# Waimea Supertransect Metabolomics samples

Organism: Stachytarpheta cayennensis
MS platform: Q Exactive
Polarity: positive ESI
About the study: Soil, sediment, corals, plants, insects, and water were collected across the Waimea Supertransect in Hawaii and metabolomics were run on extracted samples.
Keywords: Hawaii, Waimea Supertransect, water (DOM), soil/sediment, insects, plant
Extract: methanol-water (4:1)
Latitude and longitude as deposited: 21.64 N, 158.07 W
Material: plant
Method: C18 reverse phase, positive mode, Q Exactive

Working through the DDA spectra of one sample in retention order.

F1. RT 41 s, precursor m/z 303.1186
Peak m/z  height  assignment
303.1191  100.0  C12H19N2O7+ (precursor)
200.1159  31.9
288.0964  7.7  C11H16N2O7+•
244.1422  6.6
168.0689  6.1  C11H8N2+•
244.1063  5.9  C10H16N2O5+•
185.0924  2.7  C8H13N2O3+
215.1162  2.7
186.0999  2.6
151.0868  2.6  C8H11N2O+
Call: C12H19N2O7+; most likely C12H18N2O7 as [M+H]+. No structure assigned. Class: Carboxylic acids and derivatives.
Structure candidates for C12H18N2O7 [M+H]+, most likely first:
- Mycosporine-2-glycine, COC1=C(NCC(=O)O)CC(O)(CO)CC1=NCC(=O)O (0.35)
- CNC1=C(OC)C(=NC(C(=O)O)C(=O)O)CC(O)(CO)C1 (in silico) (0.05)
- CCN=C1CC(O)(C(=O)O)C(O)C(NCC(=O)O)=C1OC (in silico) (0.03)
- none of these (0.57)

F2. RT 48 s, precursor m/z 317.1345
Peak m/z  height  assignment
317.1343  100.0  C13H21N2O7+ (precursor)
214.1313  25.2
258.1211  12.2  C11H18N2O5+•
150.0911  5.7  C9H12NO+
302.1105  4.2
199.1086  4.2  C9H15N2O3+
165.1025  2.1  C9H13N2O+
185.1051  1.9
221.0923  1.5  C11H13N2O3+
183.1126  1.2  C9H15N2O2+
Call: C13H21N2O7+; most likely C13H20N2O7 as [M+H]+. No structure assigned. Class: Carboxylic acids and derivatives.
Structure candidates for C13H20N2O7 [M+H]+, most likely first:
- COC1=C(NC(C)C(=O)O)CC(O)(CO)CC1=NCC(=O)O (in silico) (0.11)
- COC1=C(NC(CO)C(=O)O)CC(CO)CC1=NCC(=O)O (0.07)
- COC1=C(N(C)CC(=O)O)CC(O)(CO)CC1=NCC(=O)O (in silico) (0.04)
- none of these (0.78)

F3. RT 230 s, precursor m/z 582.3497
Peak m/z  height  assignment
93.0552  100.0  C3H9O3+
163.0604  75.0  C6H11O5+
145.0495  70.0  C6H9O4+
275.2004  55.4
85.0292  51.9  C4H5O2+
91.0395  46.9  C3H7O3+
75.0447  32.7  C3H7O2+
97.0290  31.8  C5H5O2+
127.0390  31.4  C6H7O3+
255.1075  29.1  C9H19O8+
Call: C27H52NO12+; most likely C27H48O12 as [M+NH4]+. No structure assigned.

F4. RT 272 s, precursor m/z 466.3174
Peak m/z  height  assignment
116.0710  100.0  C5H10NO2+
294.2057  15.2
137.0961  15.0  C9H13O+
95.0861  10.6  C7H11+
256.1551  10.0  C13H22NO4+
125.0964  8.2  C8H13O+
81.0706  7.8  C6H9+
107.0860  7.7  C8H11+
109.1016  7.1  C8H13+
448.3067  6.6  C26H42NO5+
Call: Composition C26H44NO6+; not identified further.

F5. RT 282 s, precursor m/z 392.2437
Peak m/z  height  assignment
116.0709  100.0  C5H10NO2+
294.2065  23.4  C17H28NO3+
392.2437  12.1  C22H34NO5+ (precursor)
95.0860  11.7  C7H11+
256.1544  7.4  C13H22NO4+
81.0705  7.2  C6H9+
165.0912  6.3  C10H13O2+
119.0858  5.9  C9H11+
105.0704  5.4  C8H9+
93.0704  5.0  C7H9+
Call: Composition C22H34NO5+; not identified further.

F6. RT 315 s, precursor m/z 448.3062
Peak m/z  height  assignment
116.0709  100.0  C5H10NO2+
294.2062  20.6
95.0860  15.2  C7H11+
256.1544  15.1  C13H22NO4+
161.1326  14.4  C12H17+
81.0705  9.4  C6H9+
133.1014  8.8  C10H13+
105.0703  8.7  C8H9+
119.0858  8.3  C9H11+
137.0963  8.0  C9H13O+
Call: Composition C26H42NO5+; not identified further.

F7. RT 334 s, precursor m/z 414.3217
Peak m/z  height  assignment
116.0709  100.0  C5H10NO2+
378.3004  95.2  C23H40NO3+
396.3110  40.4  C23H42NO4+
95.0861  22.4  C7H11+
109.1016  14.7  C8H13+
81.0705  11.5  C6H9+
414.3212  7.7  C23H44NO5+ (precursor)
123.1171  6.4
83.0861  6.0  C6H11+
114.0553  5.3  C5H8NO2+
Call: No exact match. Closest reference: Pro-DCA, CC(CCC(=O)N1CCCC1C(=O)O)C1CCC2C3CCC4CC(O)CCC4(C)C3CC(O)C12C ([M+H]+ 490.3527), shifted by -76.0313 (-C6H4). 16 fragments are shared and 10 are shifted. Ion C23H44NO5+, neutral C23H43NO5. Treat the relationship as a lead only.

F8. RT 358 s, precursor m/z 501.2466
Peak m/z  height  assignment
381.2037  100.0  C22H30NaO4+
321.1824  85.2
441.2253  16.7  C24H34NaO6+
381.2535  5.2
272.2443  5.1
363.1922  4.7
277.7531  4.2
110.9807  4.0
404.3468  3.9
Call: C26H38NaO8+; most likely C26H38O8 as [M+Na]+. No structure assigned.

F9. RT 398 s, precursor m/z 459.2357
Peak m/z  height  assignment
399.2146  100.0  C22H32NaO5+
339.1929  95.8
311.1987  42.1  C19H28NaO2+
459.2362  17.8  C24H36NaO7+ (precursor)
321.1818  9.2
381.2019  4.6
90.9769  3.9
322.8728  3.5
320.8204  3.2
222.0677  3.0
Call: C24H36NaO7+; most likely C24H36O7 as [M+Na]+. No structure assigned. Class: Prenol lipids.

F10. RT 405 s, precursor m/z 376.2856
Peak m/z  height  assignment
148.1122  100.0  C10H14N+
166.1228  72.8  C10H16NO+
149.0963  26.3  C10H13O+
344.2584  20.9  C22H34NO2+
326.2476  8.8
131.0860  2.9
376.2884  2.6  C23H38NO3+ (precursor)
95.0860  2.4
Call: Composition C23H38NO3+; not identified further.

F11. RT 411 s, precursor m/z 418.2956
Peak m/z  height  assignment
116.0709  100.0  C5H10NO2+
95.0860  22.3  C7H11+
256.1542  20.2
294.2065  18.9  C17H28NO3+
107.0859  11.3  C8H11+
81.0705  9.2  C6H9+
93.0706  8.1  C7H9+
109.1015  7.2  C8H13+
161.1326  6.9  C12H17+
105.0701  6.0  C8H9+
Call: Composition C25H40NO4+; not identified further.

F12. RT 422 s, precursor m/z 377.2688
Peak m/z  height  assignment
285.2214  100.0  C20H29O+
267.2108  69.6  C20H27+
377.2686  66.6  C23H37O4+ (precursor)
201.1640  35.7  C15H21+
131.0858  34.4  C10H11+
173.1326  31.0  C13H17+
133.1014  29.9  C10H13+
145.1012  28.7  C11H13+
187.1483  28.5  C14H19+
159.1170  27.6  C12H15+
Call: Composition C23H37O4+; not identified further.

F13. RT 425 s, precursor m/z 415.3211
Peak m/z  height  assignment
137.0598  100.0  C8H9O2+
415.3210  40.0  C27H43O3+ (precursor)
119.0859  34.6  C9H11+
177.0913  30.1  C11H13O2+
191.1065  16.8  C12H15O2+
163.0757  8.2  C10H11O2+
81.0706  6.2  C6H9+
139.1122  4.9  C9H15O+
109.1018  4.9  C8H13+
123.1167  4.8  C9H15+
Call: Composition C27H43O3+; not identified further.

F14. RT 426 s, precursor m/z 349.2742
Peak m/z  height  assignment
349.2737  100.0  C22H37O3+ (precursor)
123.0807  34.0  C8H11O+
293.2112  31.2  C18H29O3+
179.1433  19.9  C12H19O+
331.2630  6.2
81.0705  4.6  C6H9+
137.0961  4.4  C9H13O+
109.0651  4.2  C7H9O+
107.0860  3.8  C8H11+
149.1328  3.7  C11H17+
Call: Composition C22H37O3+; not identified further.

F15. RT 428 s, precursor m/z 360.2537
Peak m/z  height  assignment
119.0858  100.0  C9H11+
133.1013  62.4  C10H13+
86.0970  43.6  C5H12N+
229.1588  41.2  C16H21O+
91.0548  39.2  C7H7+
105.0703  37.5  C8H9+
360.2532  34.0  C22H34NO3+ (precursor)
93.0704  30.5  C7H9+
201.1638  28.0  C15H21+
132.1021  24.2  C6H14NO2+
Call: C22H34NO3+; most likely C22H33NO3 as [M+H]+. No structure assigned.

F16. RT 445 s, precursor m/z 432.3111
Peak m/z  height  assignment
116.0709  100.0  C5H10NO2+
256.1542  20.8
294.2063  20.6
95.0860  17.6  C7H11+
81.0705  12.5  C6H9+
107.0859  8.1  C8H11+
121.1014  7.4  C9H13+
161.1325  7.3  C12H17+
93.0704  6.9  C7H9+
105.0703  6.4  C8H9+
Call: Composition C26H42NO4+; not identified further.

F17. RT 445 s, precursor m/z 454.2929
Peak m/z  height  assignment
454.2929  100.0  C26H41NNaO4+ (precursor)
316.1883  75.0  C17H27NNaO3+
278.1364  33.4  C13H21NNaO4+
357.2399  9.2
138.0528  5.8  C5H9NNaO2+
181.0838  5.1  C8H14NaO3+
334.1984  3.3
193.0714  2.6
219.1360  1.8
206.0782  1.7
Call: Composition C26H41NNaO4+; not identified further. Another ion of the same compound would help confirm this.

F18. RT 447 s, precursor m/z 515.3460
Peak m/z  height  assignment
402.2617  100.0  C22H37NNaO4+
515.3461  97.3  C28H48N2NaO5+ (precursor)
276.1935  18.4  C15H27NNaO2+
127.0750  2.7
Call: Composition C28H48N2NaO5+; not identified further. Class: Carboxylic acids and derivatives. Another ion of the same compound would help confirm this.

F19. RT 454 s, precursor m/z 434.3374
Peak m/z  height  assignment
137.0599  100.0  C8H9O2+
416.3291  77.8  C25H42N3O2+
177.0913  77.5  C11H13O2+
398.3187  34.9  C25H40N3O+
138.0677  21.5  C8H10O2+•
81.0706  15.5  C6H9+
95.0861  12.2  C7H11+
191.1068  12.0  C12H15O2+
136.0523  10.6  C8H8O2+•
150.0677  9.2
Call: Best formula C25H43N3O3 as [M+H]+; not identified further.

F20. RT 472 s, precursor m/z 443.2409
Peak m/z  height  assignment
323.1982  100.0  C20H28NaO2+
383.2195  80.2  C22H32NaO4+
90.9773  17.5
295.2040  11.7  C19H28NaO+
355.2258  7.7  C21H32NaO3+
157.1028  3.8
419.9857  3.5
199.1502  3.3
395.3573  3.2
158.9638  3.1
Call: C24H36NaO6+; most likely C24H36O6 as [M+Na]+. No structure assigned.

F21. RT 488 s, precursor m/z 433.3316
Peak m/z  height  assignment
177.0912  100.0  C11H13O2+
137.0598  71.9  C8H9O2+
191.1068  41.0  C12H15O2+
81.0706  34.4  C6H9+
163.0755  21.3  C10H11O2+
95.0861  15.3  C7H11+
415.3206  7.4
151.1482  5.6  C11H19+
109.1016  5.6  C8H13+
99.0812  5.5  C6H11O+
Call: Composition C27H45O4+; not identified further. Class: Prenol lipids.

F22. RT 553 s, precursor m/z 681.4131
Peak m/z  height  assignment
681.4123  100.0  C42H58NaO6+ (precursor)
527.3143  11.3  C33H44NaO4+
603.3824  11.0  C40H52NaO3+
663.4005  5.7
109.1016  5.3  C8H13+
621.3948  3.7  C40H54NaO4+
467.2935  3.6  C31H40NaO2+
589.3520  3.4  C35H50NaO6+
509.3008  3.3
449.2805  2.7
Call: C42H58NaO6+; most likely C42H58O6 as [M+Na]+. No structure assigned. Class: Prenol lipids.
Structure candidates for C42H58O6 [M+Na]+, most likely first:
- Fucoxanthin, CC(=O)OC1CC(C)(C)C(=C=CC(C)=CC=CC(C)=CC=CC=C(C)C=CC=C(C)C(=O)CC23OC2(C)CC(O)CC3(C)C)C(C)(O)C1 (0.30)
- none of these (0.70)

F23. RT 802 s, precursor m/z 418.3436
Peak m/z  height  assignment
418.3445  100.0  C25H44N3O2+ (precursor)
400.3337  98.0  C25H42N3O+
177.0911  84.4  C11H13O2+
137.0598  64.9  C8H9O2+
138.0679  26.7  C8H10O2+•
136.0520  22.5  C6H6N3O+
95.0861  15.3  C7H11+
153.0547  13.8  C6H7N3O2+•
150.0676  12.0  C7H8N3O+
175.0755  11.4  C11H11O2+
Call: C25H44N3O2+ fits the precursor and fragments; [M+H]+ of C25H43N3O2. Structure not assigned.
